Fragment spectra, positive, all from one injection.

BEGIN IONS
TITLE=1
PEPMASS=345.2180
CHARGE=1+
285.197 100 C18H25N2O+
284.202 37 C19H26NO+
146.061 33 C9H8NO+
345.218 31 precursor
147.057 21 C8H7N2O+
286.200 20
219.077 20 C11H11N2O3+
184.076 17 C12H10NO+
206.069 16 C10H10N2O3+•
216.066 13 C12H10NO3+
161.071 12 C9H9N2O+
185.073 9 C11H9N2O+
172.040 9 C10H6NO2+
170.060 9 C11H8NO+
187.086 9
162.055 8 C9H8NO2+
199.087 7 C12H11N2O+
205.062 6 C10H9N2O3+
207.075 5
201.067 5 C11H9N2O2+
201.102 4
160.064 4
END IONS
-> Likely formula C20H28N2O3 ([M+H]+, ion C20H29N2O3+). Estimated probability 0.85. tR 5.3 min.

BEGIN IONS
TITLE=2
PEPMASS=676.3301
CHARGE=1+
203.103 100 C8H15N2O4+
159.093 87 C10H11N2+
290.136 32
201.123 27
474.233 22 C18H32N7O8+
185.093 22 C8H13N2O3+
369.192 20 C19H29O7+
274.119 15 C14H16N3O3+
456.230 15 C28H30N3O3+
130.066 14 C9H8N+
676.329 14 precursor
375.166 14
204.102 11 C12H14NO2+
475.236 9
173.130 9 C8H17N2O2+
160.095 9
370.199 9
387.204 8
101.073 7
246.106 7
258.110 7
357.171 7
END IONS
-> Likely formula C31H45N7O10 ([M+H]+, ion C31H46N7O10+). Class: Polypeptides. Estimated probability 0.98. tR 2.9 min.
Chance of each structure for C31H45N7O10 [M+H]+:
  CC(C)C(N)C(=O)NC(C(=O)NC(Cc1c[nH]c2ccccc12)C(=O)NC(CO)C(=O)N1CCCC1C(=O)NC(CO)C(=O)O)C(C)O (in silico) 0.19
  none of these 0.81

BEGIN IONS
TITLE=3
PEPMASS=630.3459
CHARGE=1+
230.114 100 C9H16N3O4+
201.124 25 C9H17N2O3+
213.087 21 C7H11N5O3+•
317.148 19 C12H21N4O6+
296.198 15 C15H26N3O3+
231.119 15
133.062 12 C4H9N2O3+
86.098 11 C5H12N+
401.236 9
630.344 8 precursor
173.131 8
288.157 8 C12H22N3O5+
185.089 7
314.204 6 C10H28N5O6+
217.078 6 C15H9N2+
173.092 6
157.101 5
298.173 5 C9H24N5O6+
70.066 5 C4H8N+
171.080 5
270.147 5
225.123 4
END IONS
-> Likely formula C27H47N7O10 ([M+H]+, ion C27H48N7O10+). Class: Polypeptides. Estimated probability 0.95. tR 2.9 min.

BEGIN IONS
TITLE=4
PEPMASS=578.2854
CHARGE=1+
203.103 100 C8H15N2O4+
235.108 55 C12H15N2O3+
263.101 26
86.098 20
204.106 13
120.080 10 C8H10N+
264.111 10 C11H14N5O3+
136.077 9
215.142 8
236.112 8
173.092 6
221.092 5
228.136 5 C10H18N3O3+
229.159 5
237.125 5 C12H17N2O3+
233.161 5 C9H21N4O3+
450.168 5 C24H24N3O6+
300.119 4 C12H18N3O6+
130.087 4 C6H12NO2+
272.159 4 C7H22N5O6+
447.145 4
213.086 4
END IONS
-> Likely formula C27H39N5O9 ([M+H]+, ion C27H40N5O9+). Class: Polypeptides. Estimated probability 0.96. tR 3.3 min.
Chance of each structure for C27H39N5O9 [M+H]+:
  CC(C)CC(NC(=O)C(Cc1ccccc1)NC(=O)C(N)CC(=O)O)C(=O)N1CCCC1C(=O)NC(CO)C(=O)O (in silico) 0.11
  CCC(C)C(NC(=O)C(Cc1ccccc1)NC(=O)C(N)CC(=O)O)C(=O)N1CCCC1C(=O)NC(CO)C(=O)O (in silico) 0.07
  none of these 0.82

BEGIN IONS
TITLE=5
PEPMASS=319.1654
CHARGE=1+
148.076 100 C9H10NO+
166.087 60 C9H12NO2+
194.082 56 C10H12NO3+
134.061 21 C8H8NO+
176.071 19 C10H10NO2+
149.081 14
135.068 9
229.133 8
124.076 8 C7H10NO+
106.066 7 C7H8N+
136.076 7 C8H10NO+
132.082 6 C9H10N+
167.090 5
195.086 5
257.128 3
259.146 3
120.082 3
231.150 3
107.074 2
177.077 2
273.159 2
126.094 2
END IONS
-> Likely formula C17H22N2O4 ([M+H]+, ion C17H23N2O4+). Estimated probability 0.88. tR 3.9 min.

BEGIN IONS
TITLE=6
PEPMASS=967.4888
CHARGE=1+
397.272 100 C24H38NaO3+
398.276 24
357.280 19 C24H37O2+
245.049 11 C10H13O5S+
358.286 11
399.281 5
373.272 5 C22H38NaO3+
392.317 5
415.284 5
355.263 4
375.287 3
379.258 2
495.242 2
507.314 2
393.318 2
356.270 2
374.278 2
246.053 2
513.243 2
376.295 2
359.291 1
381.177 1
END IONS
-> Ion formula C48H80NaO14S2+; adduct and structure open. Estimated probability 1.00. tR 5.2 min.
Chance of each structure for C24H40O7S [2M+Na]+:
  CC(CCC(=O)O)C1CCC2C3CCC4CC(OS(=O)(=O)O)CCC4(C)C3CC(O)C12C 0.30
  Ursodeoxycholic acid 3-sulfate, CC(CCC(=O)O)C1CCC2C3C(O)CC4CC(OS(=O)(=O)O)CCC4(C)C3CCC12C 0.05
  none of these 0.65

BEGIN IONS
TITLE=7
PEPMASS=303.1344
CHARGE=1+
257.129 100 C15H17N2O2+
180.103 66 C10H14NO2+
229.135 50 C14H17N2O+
243.113 39 C14H15N2O2+
285.123 31
124.077 27
228.090 19 C13H12N2O2+•
242.103 18
214.122 18
105.071 16 C8H9+
215.080 16
258.131 15
229.097 11 C13H13N2O2+
201.137 11
244.118 10
197.085 9
215.117 9
227.081 8
241.098 8 C14H13N2O2+
120.082 7 C8H10N+
213.104 7 C13H13N2O+
138.090 7
END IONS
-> Likely formula C16H18N2O4 ([M+H]+, ion C16H19N2O4+). Estimated probability 0.95. tR 3.9 min.

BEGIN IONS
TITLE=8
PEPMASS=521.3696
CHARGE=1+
148.005 100
521.370 97 precursor
486.266 78
241.130 77 C10H17N4O3+
503.360 72 C28H47N4O4+
397.271 40 C21H37N2O5+
170.092 40
504.276 35
504.363 28
487.267 21
197.141 19 C9H17N4O+
224.104 13 C10H14N3O3+
505.284 10
465.288 10
242.133 9
339.268 7
361.249 7 C21H33N2O3+
459.370 7 C27H47N4O2+
150.002 6
398.275 6
180.114 6 C9H14N3O+
126.103 5 C6H12N3+
END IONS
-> Likely formula C28H48N4O5 ([M+H]+, ion C28H49N4O5+). Estimated probability 0.93. tR 5.0 min.
Chance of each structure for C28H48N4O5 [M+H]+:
  CCCCCCC(O)CC=CCCCCCCCC(=O)NCCC(=O)NC(Cc1cncn1C)C(=O)O (in silico) 0.16
  none of these 0.84

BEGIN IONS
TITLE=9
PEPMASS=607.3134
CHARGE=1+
359.160 100 C19H23N2O5+
358.153 26 C19H22N2O5+•
482.228 25
360.163 20
465.225 16
464.220 13 C26H30N3O5+
483.231 11
466.230 7
589.300 6
343.168 6 C19H23N2O4+
331.166 4 C18H23N2O4+
330.158 4
421.242 4
590.309 3
361.170 3
392.199 3
467.237 2
406.211 2
484.235 2
607.312 2 precursor
454.238 2
348.207 2
END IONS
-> Likely formula C33H42N4O7 ([M+H]+, ion C33H43N4O7+). Class: Tetrapyrroles and derivatives. Estimated probability 0.93. tR 3.9 min.

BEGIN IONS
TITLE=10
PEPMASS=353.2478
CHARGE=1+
143.086 100 C11H11+
235.149 97 C18H19+
145.102 89 C11H13+
183.118 73 C14H15+
209.133 70 C16H17+
157.102 69 C12H13+
297.185 59
225.164 57 C17H21+
169.102 54 C13H13+
245.154 53 C16H21O2+
253.159 53 C18H21O+
227.144 52 C16H19O+
185.133 49 C14H17+
271.169 48
353.248 42 precursor
317.227 41 C24H29+
171.117 39 C13H15+
196.126 36 C15H16+•
199.149 36 C15H19+
335.237 34
170.109 33
197.133 32 C15H17+
END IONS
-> Ion formula C24H33O2+; adduct and structure open. Class: Steroids and steroid derivatives. Estimated probability 1.00. tR 4.9 min.

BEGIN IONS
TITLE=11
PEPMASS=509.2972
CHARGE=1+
187.145 100 C9H19N2O2+
215.140 42 C10H19N2O3+
86.098 23
295.165 16
188.147 14
182.083 9
101.072 6 C4H9N2O+
142.123 5 C8H16NO+
136.076 4 C8H10NO+
165.055 3
216.144 3
143.121 3
199.181 3
187.107 2
296.168 2
120.081 2
384.121 2
171.116 2
116.072 2
328.224 2
173.096 2
70.065 2
END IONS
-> Likely formula C25H40N4O7 ([M+H]+, ion C25H41N4O7+). Class: Polypeptides. Estimated probability 0.98. tR 3.1 min.
Chance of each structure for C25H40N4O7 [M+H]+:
  CCC(C)C(NC(=O)C(N)C(C)O)C(=O)NC(CC(C)C)C(=O)NC(Cc1ccc(O)cc1)C(=O)O (in silico) 0.07
  CC(C)CC(NC(=O)C(CC(C)C)NC(=O)C(N)C(C)O)C(=O)NC(Cc1ccc(O)cc1)C(=O)O (in silico) 0.04
  none of these 0.89

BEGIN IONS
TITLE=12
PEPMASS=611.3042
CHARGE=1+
136.077 100 C8H10NO+
143.082 62 C6H11N2O2+
223.109 54 C11H15N2O3+
295.167 43
212.104 35 C9H14N3O3+
299.136 32
320.123 24
251.101 22
230.115 22 C9H16N3O4+
434.205 19
281.125 19
115.085 18
462.197 16 C18H30N4O10+•
261.122 16
338.135 16
317.151 16 C17H21N2O4+
137.079 14
452.209 11
348.154 10
391.163 10
233.127 9
435.190 9 C20H27N4O7+
END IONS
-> Likely formula C27H42N6O10 ([M+H]+, ion C27H43N6O10+). Class: Polypeptides. Estimated probability 0.94. tR 2.9 min.
Chance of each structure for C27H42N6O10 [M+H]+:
  CC(C)CC(NC(=O)C(Cc1ccc(O)cc1)NC(=O)C(CO)NC(=O)C(CO)NC(=O)C(C)NC(=O)C(C)N)C(=O)O (in silico) 0.10
  CCC(C)C(NC(=O)C(Cc1ccc(O)cc1)NC(=O)C(CO)NC(=O)C(CO)NC(=O)C(C)NC(=O)C(C)N)C(=O)O (in silico) 0.05
  none of these 0.85

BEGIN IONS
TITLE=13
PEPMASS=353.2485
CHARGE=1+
157.102 100 C12H13+
353.248 76 precursor
197.132 53
145.102 39 C11H13+
143.087 32 C11H11+
180.103 31
185.133 31 C14H17+
183.117 29 C14H15+
211.149 29 C16H19+
81.071 28 C6H9+
131.086 25 C10H11+
169.102 23 C13H13+
171.118 23 C13H15+
161.133 21 C12H17+
119.086 21 C9H11+
133.102 20 C10H13+
199.147 19
237.160 19
105.070 17 C8H9+
124.078 17
155.086 16 C12H11+
287.202 16 C19H27O2+
END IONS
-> Ion formula C24H33O2+; adduct and structure open. Class: Steroids and steroid derivatives. Possibly formed in the source. Estimated probability 1.00. tR 4.4 min.

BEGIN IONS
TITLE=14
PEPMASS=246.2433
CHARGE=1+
246.243 100 precursor
228.232 27 C14H30NO+
106.087 15
88.078 11
202.217 5 C12H28NO+
184.207 5 C12H26N+
102.093 5
124.089 3
71.087 3
109.098 3
END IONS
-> Ion formula C14H32NO2+; adduct and structure open. Estimated probability 1.00. tR 4.5 min.

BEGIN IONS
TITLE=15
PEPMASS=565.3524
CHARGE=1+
565.351 100 precursor
440.338 49 C25H46NO5+
126.023 19 C2H8NO3S+
315.252 17
441.345 15
85.031 12
404.240 11 C24H36O3S+•
439.351 9
563.325 8
386.237 7 C20H36NO4S+
527.205 7
353.270 6 C21H37O4+
316.254 6
144.101 5
509.191 5
109.103 5
381.269 5 C19H41O5S+
383.296 5 C26H39O2+
279.231 5
507.285 4
END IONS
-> Likely formula C27H52N2O8S ([M+H]+, ion C27H53N2O8S+). Class: Fatty Acyls. Estimated probability 0.95. tR 5.0 min.
Chance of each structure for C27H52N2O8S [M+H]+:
  C[N+](C)(C)CC(CC(=O)[O-])OC(=O)CCCCCCCCCCCCCCCCC(=O)NCCS(=O)(=O)O (in silico) 0.22
  none of these 0.78

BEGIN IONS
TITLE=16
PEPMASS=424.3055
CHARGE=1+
353.249 100 C24H33O2+
371.259 57 C24H35O3+
197.131 29
211.147 21
159.117 19 C12H15+
131.086 19 C10H11+
354.248 19
145.102 18 C11H13+
143.086 16 C11H11+
157.102 16 C12H13+
121.102 15 C9H13+
105.072 14
372.263 14
225.164 14 C17H21+
239.180 13
93.070 12 C7H9+
335.235 11
161.136 11
247.173 11
171.116 10
133.103 10 C10H13+
213.164 10
END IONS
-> Likely formula C24H38O5 ([M+NH4]+, ion C24H42NO5+). Estimated probability 0.90. tR 3.3 min.
Chance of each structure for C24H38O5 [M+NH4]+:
  3-alpha-7-beta-12-keto, CC(CCC(=O)O)C1CCC2C3C(O)CC4CC(O)CCC4(C)C3CC(=O)C12C 0.28
  7-Ketodeoxycholic acid, CC(CCC(=O)O)C1CCC2C3C(=O)CC4CC(O)CCC4(C)C3CC(O)C12C 0.11
  CC(CCC(=O)O)C1CCC2C3=C(CC(O)C21C)C1(C)CCC(O)CC1CC3O 0.05
  none of these 0.56

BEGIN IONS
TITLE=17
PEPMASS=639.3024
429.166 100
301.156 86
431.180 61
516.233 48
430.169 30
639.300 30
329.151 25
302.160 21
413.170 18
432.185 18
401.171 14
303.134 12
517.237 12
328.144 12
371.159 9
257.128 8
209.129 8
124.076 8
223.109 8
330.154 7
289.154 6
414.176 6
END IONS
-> No confident match or formula. tR 4.8 min.

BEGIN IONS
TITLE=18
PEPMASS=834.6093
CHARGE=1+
373.274 100 C24H37O3+
355.264 98 C24H35O2+
426.321 31
374.277 27
356.267 24
431.277 23 C33H35+
391.284 9 C24H39O4+
427.325 9
375.281 4
337.254 4
357.271 3
817.578 3
392.287 3
432.279 3
818.585 2
799.572 2
428.327 1
319.243 1
449.288 1
338.257 1
245.156 1
END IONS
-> Ion formula C48H84NO10+; adduct and structure open. Estimated probability 0.97. tR 5.2 min.

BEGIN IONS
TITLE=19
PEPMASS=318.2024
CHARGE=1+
159.114 100 C7H15N2O2+
102.091 16 C5H12NO+
114.092 15 C6H12NO+
86.097 13 C5H12N+
177.056 11
128.108 8 C7H14NO+
123.117 8 C9H15+
120.084 7
160.119 6
223.111 6
72.083 5
316.209 5
243.114 5
129.100 5
115.040 4 C5H7O3+
END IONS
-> Likely formula C14H27N3O5 ([M+H]+, ion C14H28N3O5+). Class: Carboxylic acids and derivatives. Estimated probability 0.96. tR 2.3 min.
Chance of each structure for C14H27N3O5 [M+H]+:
  Ser-Val-Leu, CC(C)CC(NC(=O)C(NC(=O)C(N)CO)C(C)C)C(=O)O 0.14
  Ser-Val-Ile, CCC(C)C(NC(=O)C(NC(=O)C(N)CO)C(C)C)C(=O)O 0.07
  none of these 0.79

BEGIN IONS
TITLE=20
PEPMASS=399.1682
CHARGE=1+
195.078 100 C9H11N2O3+
125.071 47 C6H9N2O+
153.068 23
196.079 13
115.959 12
130.066 7 C9H8N+
124.075 7 C7H10NO+
133.972 7
199.179 5
136.077 5 C8H10NO+
171.113 5 C8H15N2O2+
126.076 5
167.087 4
319.138 4
END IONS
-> Likely formula C20H22N4O5 ([M+H]+, ion C20H23N4O5+). Class: Carboxylic acids and derivatives. Estimated probability 0.92. tR 3.4 min.
Chance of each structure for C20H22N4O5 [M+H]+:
  O=C(CC1NC(=O)C2CCCN2C1=O)NC(Cc1c[nH]c2ccccc12)C(=O)O (in silico) 0.21
  none of these 0.79

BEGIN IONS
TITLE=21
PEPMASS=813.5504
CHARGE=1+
353.248 100 C24H33O2+
371.259 44 C24H35O3+
389.269 38 C24H37O4+
335.238 28 C24H31O+
354.251 26
271.170 16 C18H23O2+
372.262 13
390.272 11
245.154 9 C16H21O2+
336.242 8
317.228 6 C24H29+
355.256 4
253.160 4
272.174 4
297.187 3
373.266 3
407.277 3
391.276 2
227.144 2
285.186 2
311.200 2
193.123 2
END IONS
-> Ion formula C48H77O10+; adduct and structure open. Class: Steroids and steroid derivatives. Estimated probability 1.00. tR 4.9 min.

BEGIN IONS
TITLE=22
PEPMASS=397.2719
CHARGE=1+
397.271 100 precursor
357.277 10
147.118 7 C11H15+
145.102 6 C11H13+
161.134 5 C12H17+
169.104 5
358.285 5
395.286 5
175.150 5
135.118 5 C10H15+
93.071 5 C7H9+
115.958 5
107.086 4 C8H11+
177.161 4
121.101 4 C9H13+
173.134 4 C13H17+
109.101 4
171.118 3 C13H15+
243.211 3
149.133 3 C11H17+
187.146 3
197.128 3
END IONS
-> Ion formula C24H38NaO3+; adduct and structure open. Class: Steroids and steroid derivatives. Estimated probability 0.98. tR 5.2 min.
Chance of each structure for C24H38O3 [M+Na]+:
  CC(CCC(=O)O)C1CCC2C3C(O)CC4CC=CCC4(C)C3CCC12C 0.05
  12alpha-Hydroxy-5beta-chol-3-en-24-oic Acid, CC(CCC(=O)O)C1CCC2C3CCC4C=CCCC4(C)C3CC(O)C12C 0.05
  none of these 0.90

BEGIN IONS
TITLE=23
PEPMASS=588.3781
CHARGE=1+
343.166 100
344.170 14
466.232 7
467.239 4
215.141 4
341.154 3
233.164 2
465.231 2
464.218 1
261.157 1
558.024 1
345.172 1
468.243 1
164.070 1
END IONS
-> Likely formula C31H49N5O6 ([M+H]+, ion C31H50N5O6+). Estimated probability 0.93. tR 4.2 min.
Chance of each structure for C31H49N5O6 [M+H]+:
  CCC(C)C(NC(=O)C(N)Cc1ccccc1)C(=O)NC(C(=O)N1CCCC1C(=O)NC(C(=O)O)C(C)C)C(C)CC (in silico) 0.07
  CC(C)CC(NC(=O)C(N)Cc1ccccc1)C(=O)NC(CC(C)C)C(=O)N1CCCC1C(=O)NC(C(=O)O)C(C)C (in silico) 0.05
  none of these 0.88

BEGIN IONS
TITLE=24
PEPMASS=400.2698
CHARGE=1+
400.269 100 precursor
161.134 78 C12H17+
232.120 59 C10H18NO5+
207.033 47
189.024 41
85.030 35 C4H5O2+
119.085 31
95.087 26 C7H11+
225.044 22
133.103 19
105.072 18
91.057 17
144.103 13 C7H14NO2+
162.135 12
135.117 12 C10H15+
179.143 10
107.086 10 C8H11+
233.123 9
208.035 9
323.184 8
305.173 8
79.054 8
END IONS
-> acylcarnitine; CAR 14:2;O2; C21H37NO6; [M+H]+. The places of the oxygens and of any double bond are not determined. tR 3.9 min.

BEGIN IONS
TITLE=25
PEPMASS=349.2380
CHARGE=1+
253.195 100 C19H25+
271.206 72 C19H27O+
149.133 47 C11H17+
161.097 46 C11H13O+
331.227 41 C21H31O3+
175.113 37 C12H15O+
159.117 30 C12H15+
145.102 29 C11H13+
157.102 28 C12H13+
313.216 28
147.117 23 C11H15+
254.199 21
295.207 20 C21H27O+
283.206 19 C20H27O+
105.071 18 C8H9+
107.086 18 C8H11+
133.102 17 C10H13+
93.071 16 C7H9+
173.096 15 C12H13O+
171.118 15 C13H15+
135.118 15 C10H15+
189.128 14 C13H17O+
END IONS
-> Ion formula C21H33O4+; adduct and structure open. Class: Steroids and steroid derivatives. Estimated probability 1.00. tR 3.7 min.

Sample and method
Organism or sample type: Acinonyx jubatus
Instrument: maXis
Run details: method: C18 UHPLC, maXis Q-TOF, positive mode; treatment: diet transition phase 2; extract: 50% methanol; material: feces
Title: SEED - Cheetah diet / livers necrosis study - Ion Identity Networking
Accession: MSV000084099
